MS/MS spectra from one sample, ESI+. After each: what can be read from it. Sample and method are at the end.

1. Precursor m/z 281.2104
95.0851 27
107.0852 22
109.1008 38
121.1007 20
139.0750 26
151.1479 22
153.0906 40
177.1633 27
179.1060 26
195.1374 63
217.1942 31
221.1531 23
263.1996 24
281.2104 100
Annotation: Ion formula C17H29O3+; adduct and structure open. Confidence 0.99. RT = 8.0 min.
Fragment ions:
- 281.2104: precursor
- 263.1996: C17H27O2+ loss of H2O
- 221.1531: C14H21O2+ loss of C3H8O
- 217.1942: C16H25+ loss of CH2O2 + H2O
- 195.1374: C12H19O2+ loss of C5H10O
- 179.1060: C11H15O2+ loss of C6H14O
- 177.1633: C13H21+ loss of C4H8O3
- 153.0906: C9H13O2+ loss of C8H16O
- 151.1479: C11H19+ loss of C6H10O3
- 139.0750: C8H11O2+ loss of C9H18O
- 121.1007: C9H13+ loss of C8H16O3
- 109.1008: C8H13+ loss of C9H16O3
- 107.0852: C8H11+ loss of C9H18O3
- 95.0851: C7H11+ loss of C10H18O3

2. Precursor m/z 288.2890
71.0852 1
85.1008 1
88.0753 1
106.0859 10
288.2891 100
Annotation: Ion formula C17H38NO2+; adduct and structure open. Confidence 1.00. RT = 7.4 min.
Fragment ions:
- 288.2891: precursor
- 85.1008: C6H13+
- 71.0852: C5H11+

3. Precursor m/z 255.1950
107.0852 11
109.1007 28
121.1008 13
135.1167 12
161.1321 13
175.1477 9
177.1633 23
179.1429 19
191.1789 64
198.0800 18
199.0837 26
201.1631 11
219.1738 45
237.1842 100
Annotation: Ion formula C15H27O3+; adduct and structure open. Confidence 1.00. RT = 8.1 min.
Fragment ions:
- 237.1842: C15H25O2+ loss of H2O
- 219.1738: C15H23O+ loss of 2 H2O
- 201.1631: C15H21+ loss of 3 H2O
- 191.1789: C14H23+ loss of CH2O2 + H2O
- 179.1429: C12H19O+ loss of C3H8O2
- 177.1633: C13H21+ loss of C2H6O3
- 175.1477: C13H19+ loss of C2H8O3
- 161.1321: C12H17+ loss of C3H10O3
- 135.1167: C10H15+ loss of C5H12O3
- 121.1008: C9H13+ loss of C6H14O3
- 109.1007: C8H13+ loss of C7H14O3
- 107.0852: C8H11+ loss of C7H16O3

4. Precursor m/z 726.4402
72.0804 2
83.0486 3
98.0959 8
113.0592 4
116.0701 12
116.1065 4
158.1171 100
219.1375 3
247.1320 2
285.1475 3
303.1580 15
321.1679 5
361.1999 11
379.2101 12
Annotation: Ion formula C38H64NO12+; adduct and structure open. Confidence 0.99. RT = 7.6 min.
Fragment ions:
- 379.2101: C21H31O6+
- 361.1999: C21H29O5+
- 321.1679: C18H25O5+
- 303.1580: C18H23O4+
- 158.1171: C8H16NO2+
- 116.1065: C6H14NO+
- 116.0701: C5H10NO2+
- 113.0592: C6H9O2+
- 98.0959: C6H12N+

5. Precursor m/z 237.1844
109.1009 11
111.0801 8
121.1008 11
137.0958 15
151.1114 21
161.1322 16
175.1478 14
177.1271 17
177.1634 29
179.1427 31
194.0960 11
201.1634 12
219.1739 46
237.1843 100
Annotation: Ion formula C15H25O2+; adduct and structure open. Confidence 1.00. Co-elutes with scan 3, which gives this ion as a fragment: possibly formed in the source. RT = 8.1 min.
Fragment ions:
- 237.1843: precursor
- 219.1739: C15H23O+ loss of H2O
- 201.1634: C15H21+ loss of 2 H2O
- 179.1427: C12H19O+ loss of C3H6O
- 177.1634: C13H21+ loss of C2H4O2
- 177.1271: C12H17O+ loss of C3H8O
- 175.1478: C13H19+ loss of C2H6O2
- 161.1322: C12H17+ loss of C3H8O2
- 151.1114: C10H15O+ loss of C5H10O
- 137.0958: C9H13O+ loss of C6H12O
- 121.1008: C9H13+ loss of C6H12O2
- 111.0801: C7H11O+ loss of C8H14O
- 109.1009: C8H13+ loss of C7H12O2

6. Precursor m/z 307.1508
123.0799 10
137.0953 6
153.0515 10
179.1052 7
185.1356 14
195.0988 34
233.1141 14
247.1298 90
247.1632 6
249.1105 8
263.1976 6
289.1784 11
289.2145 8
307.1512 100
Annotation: C15H24NaO5+; most likely C15H24O5 as [M+Na]+. No structure assigned. Confidence 1.00. RT = 7.5 min.
Candidates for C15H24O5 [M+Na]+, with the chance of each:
- Dihydroartemisinin, CC1CCC2C(C)C(O)OC3OC4(C)CCC1C32OO4, p=44%
- something else, p=56%
Fragment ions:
- 307.1512: precursor
- 247.1298: C13H20NaO3+ loss of C2H4O2
- 233.1141: C12H18NaO3+ loss of C3H6O2
- 195.0988: C9H16NaO3+ loss of C6H8O2
- 179.1052: C11H15O2+ loss of C4H9NaO3
- 153.0515: C6H10NaO3+ loss of C9H14O2
- 137.0953: C9H13O+ loss of C6H11NaO4
- 123.0799: C8H11O+ loss of C7H13NaO4

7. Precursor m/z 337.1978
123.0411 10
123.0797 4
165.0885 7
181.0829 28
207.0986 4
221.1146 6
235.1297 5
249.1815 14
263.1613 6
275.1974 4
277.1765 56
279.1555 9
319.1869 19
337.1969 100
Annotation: C17H30NaO5+; most likely C17H30O5 as [M+Na]+. No structure assigned. Confidence 0.99. RT = 7.6 min.
Fragment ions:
- 337.1969: precursor
- 319.1869: C17H28NaO4+ loss of H2O
- 279.1555: C14H24NaO4+ loss of C3H6O
- 277.1765: C15H26NaO3+ loss of C2H4O2
- 275.1974: C16H28NaO2+ loss of CH2O3
- 263.1613: C14H24NaO3+ loss of C3H6O2
- 249.1815: C14H26NaO2+ loss of C3H4O3
- 235.1297: C12H20NaO3+ loss of C5H10O2
- 221.1146: C11H18NaO3+ loss of C6H12O2
- 207.0986: C10H16NaO3+ loss of C7H14O2
- 181.0829: C8H14NaO3+ loss of C9H16O2
- 165.0885: C8H14NaO2+ loss of C9H16O3
- 123.0797: C8H11O+

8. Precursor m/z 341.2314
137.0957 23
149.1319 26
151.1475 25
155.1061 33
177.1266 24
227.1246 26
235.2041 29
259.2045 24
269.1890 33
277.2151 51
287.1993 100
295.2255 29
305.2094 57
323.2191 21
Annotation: Ion formula C19H33O5+; adduct and structure open. Confidence 0.92. RT = 8.1 min.
Fragment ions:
- 305.2094: C19H29O3+ loss of 2 H2O
- 295.2255: C18H31O3+ loss of CH2O2
- 287.1993: C19H27O2+ loss of 3 H2O
- 277.2151: C18H29O2+ loss of CH2O2 + H2O
- 269.1890: C19H25O+ loss of H8O4
- 259.2045: C18H27O+ loss of CH6O4
- 235.2041: C16H27O+ loss of C3H6O4
- 177.1266: C12H17O+ loss of C7H16O4
- 155.1061: C9H15O2+ loss of C10H18O3
- 151.1475: C11H19+ loss of C8H14O5
- 149.1319: C11H17+ loss of C8H16O5
- 137.0957: C9H13O+

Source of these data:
MS platform: LTQ Orbitrap Elite
Run type: standard
Material: sea spray aerosol on filter
Project: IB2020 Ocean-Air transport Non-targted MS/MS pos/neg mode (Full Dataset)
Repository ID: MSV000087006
